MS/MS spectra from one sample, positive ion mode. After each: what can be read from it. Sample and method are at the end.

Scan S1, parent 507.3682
# major (50-100%)
81.0701 [C6H9+], 121.0650 [C8H9O+], 123.1169 [C9H15+], 139.0755 [C8H11O2+]
# moderate (15-50%)
93.0701 [C7H9+], 95.0493 [C6H7O+], 107.0857 [C8H11+], 121.1014 [C9H13+], 133.1014 [C10H13+], 439.3222 [C29H43O3+ (CH8O3 lost)]
ID: Composition C30H51O6+; not identified further. It comes off at 10.5 min.

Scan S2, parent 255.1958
# major (50-100%)
237.1851 [C15H25O2+ (H2O lost)], 255.1957 [C15H27O3+ (precursor)]
# moderate (15-50%)
139.0754 [C8H11O2+ (C7H16O lost)], 153.0911 [C9H13O2+ (C6H14O lost)], 167.1068 [C10H15O2+ (C5H12O lost)], 181.1224 [C11H17O2+ (C4H10O lost)]
# minor (0-15%)
107.0856 [C8H11+ (C7H16O3 lost)], 111.0805 [C7H11O+ (C8H16O2 lost)], 125.0962 [C8H13O+ (C7H14O2 lost)], 151.1119 [C10H15O+ (C5H12O2 lost)]
ID: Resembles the [M+H]+ spectrum of b-Caryophyllene oxide (C=C1CCC2OC2(C)CCC2C1CC2(C)C, m/z 221.1900); the precursor differs by +H2O2. So [M+H]+ of C15H26O3. Suggests two hydroxyls across a double bond. The link is tentative. It comes off at 10.4 min.

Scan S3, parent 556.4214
# major (50-100%)
121.0649 [C8H9O+], 123.1169 [C9H15+], 139.0754 [C8H11O2+], 439.3211 [C29H43O3+ (C2H15NO4 lost)], 457.3315 [C29H45O4+ (C2H13NO3 lost)]
# moderate (15-50%)
81.0701 [C6H9+], 93.0700 [C7H9+], 109.0649 [C7H9O+], 133.1012 [C10H13+], 475.3420 [C29H47O5+ (C2H11NO2 lost)]
ID: C31H58NO7+; most likely C31H54O7 as [M+NH4]+. No structure assigned. It comes off at 10.4 min.

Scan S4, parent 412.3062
# major (50-100%)
99.0441 [C5H7O2+], 117.0699 [C9H9+]
# moderate (15-50%)
81.0701 [C6H9+], 91.0543 [C7H7+], 129.0699 [C10H9+], 131.0856 [C10H11+], 143.0857 [C11H11+], 145.1012 [C11H13+], 157.1013 [C12H13+], 183.1169 [C14H15+]
ID: Composition C23H42NO5+; not identified further. It comes off at 10.4 min.

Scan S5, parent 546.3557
# major (50-100%)
104.1071 [C5H14NO+], 184.0735 [C5H15NO4P+]
# moderate (15-50%)
86.0966 [C5H12N+], 546.3589 [C28H53NO7P+ (precursor)]
# minor (0-15%)
124.9999 [C2H6O4P+], 236.1499, 528.3466 [C28H51NO6P+ (H2O lost)]
ID: [M+H]+ of LPC 20:3, C28H52NO7P (rule-based lipid annotation). Double-bond position and branching are not determined. It comes off at 10.3 min.

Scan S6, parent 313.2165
# major (50-100%)
281.1907 [C20H25O+ (CH4O lost)], 313.2173 [C21H29O2+ (precursor)]
# moderate (15-50%)
95.0857 [C7H11+], 129.0700 [C10H9+ (C11H20O2 lost)], 143.0857 [C11H11+ (C10H18O2 lost)], 157.1014 [C12H13+ (C9H16O2 lost)], 169.1015 [C13H13+ (C8H16O2 lost)], 171.1172 [C13H15+ (C8H14O2 lost)], 197.1326 [C15H17+ (C6H12O2 lost)], 263.1807 [C20H23+ (CH6O2 lost)]
ID: Composition C21H29O2+; not identified further. It comes off at 10.2 min.

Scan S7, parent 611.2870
# major (50-100%)
611.2870 [C35H39N4O6+ (precursor)]
# moderate (15-50%)
465.2290 [C29H29N4O2+ (C6H10O4 lost)], 538.2578, 567.2971 [C34H39N4O4+ (CO2 lost)]
# minor (0-15%)
421.2391, 451.2137, 479.2446 [C30H31N4O2+ (C5H8O4 lost)], 494.2680, 537.2501 [C32H33N4O4+ (C3H6O2 lost)], 565.2815 [C34H37N4O4+ (CH2O2 lost)]
ID: C35H39N4O6+; most likely C35H38N4O6 as [M+H]+. No structure assigned. Class: Tetrapyrroles and derivatives. It comes off at 10.5 min.
Possible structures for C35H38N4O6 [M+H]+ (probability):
CCC1=C(C)C2=NC1=CC1=NC(=C(CC(=O)OC)C3=NC(=CC4=NC(=C2)C(CC)=C4C)C(C)C3CCC(=O)O)C(C(=O)O)=C1C (in silico) (6%)
CCC1c2cc3[nH]c4c(c3C)C(=O)C(C(=O)O)c4c3nc(cc4[nH]c(cc(n2)C1C)c(C(C)=O)c4C)C(C)C3CCC(=O)OC (6%)
other (88%)

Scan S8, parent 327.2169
# major (50-100%)
263.1646 [C16H23O3+ (C2H8O2 lost)]
# moderate (15-50%)
81.0701 [C6H9+], 95.0856 [C7H11+], 217.1592 [C15H21O+ (C3H10O4 lost)], 235.1696 [C15H23O2+ (C3H8O3 lost)], 245.1540 [C16H21O2+ (C2H10O3 lost)], 277.1802 [C17H25O3+ (CH6O2 lost)], 281.1750 [C16H25O4+ (C2H6O lost)]
# minor (0-15%)
175.1484 [C13H19+ (C5H12O5 lost)], 249.1854 [C16H25O2+ (C2H6O3 lost)]
ID: C18H31O5+; most likely C18H30O5 as [M+H]+. No structure assigned. It comes off at 10.2 min.

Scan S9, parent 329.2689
# major (50-100%)
81.0701 [C6H9+], 95.0856 [C7H11+], 121.1013 [C9H13+], 135.1169 [C10H15+ (C9H22O4 lost)], 219.2111 [C16H27+ (C3H10O4 lost)], 237.2217 [C16H29O+ (C3H8O3 lost)], 311.2585 [C19H35O3+ (H2O lost)]
# moderate (15-50%)
83.0857 [C6H11+], 93.0700 [C7H9+], 107.0856 [C8H11+]
ID: Composition C19H37O4+; not identified further. Class: Glycerolipids. It comes off at 10.2 min.

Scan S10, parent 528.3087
# major (50-100%)
102.0551 [C4H8NO2+]
# moderate (15-50%)
98.9843 [H4O4P+], 120.0657 [C4H10NO3+], 155.0106 [C3H8O5P+], 387.2900 [C25H39O3+ (C2H8NO4P lost)]
# minor (0-15%)
81.0701 [C6H9+], 95.0856 [C7H11+], 173.0212 [C3H10O6P+], 409.2717 [C20H42O6P+ (C7H5NO lost)], 427.2827
ID: lysophosphatidylethanolamine; LPE 22:5; C27H46NO7P; [M+H]+. It comes off at 10.2 min.

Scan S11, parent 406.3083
# major (50-100%)
406.3091 [C21H45NO4P+ (precursor)]
# moderate (15-50%)
164.0473 [C5H11NO3P+], 182.0580 [C5H13NO4P+]
# minor (0-15%)
85.1014 [C6H13+], 108.0210, 109.0051 [C2H6O3P+], 126.0315 [C2H9NO3P+], 136.9999 [C3H6O4P+], 138.0318 [C3H9NO3P+], 165.0315 [C5H10O4P+]
ID: Composition C21H45NO4P+; not identified further. Another ion of the same compound would help confirm this. It comes off at 10.3 min.

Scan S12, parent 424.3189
# major (50-100%)
406.3086 [C21H45NO4P+ (H2O lost)]
# moderate (15-50%)
126.0316 [C2H9NO3P+], 164.0473 [C5H11NO3P+]
# minor (0-15%)
85.1014 [C6H13+], 97.0649 [C6H9O+], 108.0211, 109.0051 [C2H6O3P+], 137.0001, 165.0313 [C5H10O4P+], 182.0579 [C5H13NO4P+]
ID: C21H47NO5P+; most likely C21H46NO5P as [M+H]+. No structure assigned. It comes off at 10.3 min.
Possible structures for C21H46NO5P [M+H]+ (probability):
CCCCCCCCCCCCCCCCOCC(O)COP(=O)(O)CCN (in silico) (17%)
other (83%)

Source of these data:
Source given for the study: environmental samples
Mass spectrometer: Q Exactive
Material: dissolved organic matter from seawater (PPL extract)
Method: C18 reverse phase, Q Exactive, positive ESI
Extract: solid phase extraction (PPL), methanol
Project: Lab ETNP 2017 and 2018
Repository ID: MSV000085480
